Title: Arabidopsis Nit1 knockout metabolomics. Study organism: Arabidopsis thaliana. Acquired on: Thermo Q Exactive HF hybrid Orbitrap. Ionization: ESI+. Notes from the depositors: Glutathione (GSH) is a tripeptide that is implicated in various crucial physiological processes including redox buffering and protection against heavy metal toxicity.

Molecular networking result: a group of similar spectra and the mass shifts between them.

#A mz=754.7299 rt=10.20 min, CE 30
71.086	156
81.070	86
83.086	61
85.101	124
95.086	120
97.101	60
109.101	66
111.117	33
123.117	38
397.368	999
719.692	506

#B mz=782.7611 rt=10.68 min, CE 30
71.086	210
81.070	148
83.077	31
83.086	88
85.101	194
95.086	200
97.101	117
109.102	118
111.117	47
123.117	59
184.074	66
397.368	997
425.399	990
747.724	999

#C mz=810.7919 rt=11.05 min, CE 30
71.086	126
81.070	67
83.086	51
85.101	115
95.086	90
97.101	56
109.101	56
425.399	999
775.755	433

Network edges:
B - A: 28.031 (+C2H4)
C - B: 28.031 (+C2H4)

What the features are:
A: Main product ions: 719.692 C47H91O4+, 397.368 C25H49O3+, 95.086 C7H11+, 85.101 C6H13+, 81.070 C6H9+, 71.086 C5H11+. Level 3: DG 22:0_22:0 | C47H92O5 | [M+NH4]+.
B: Tentative composition C49H100NO5+.
C: Ion C51H104NO5+, likely [M+NH4]+ of C51H100O5; structure open. Likely class: Glycerolipids.
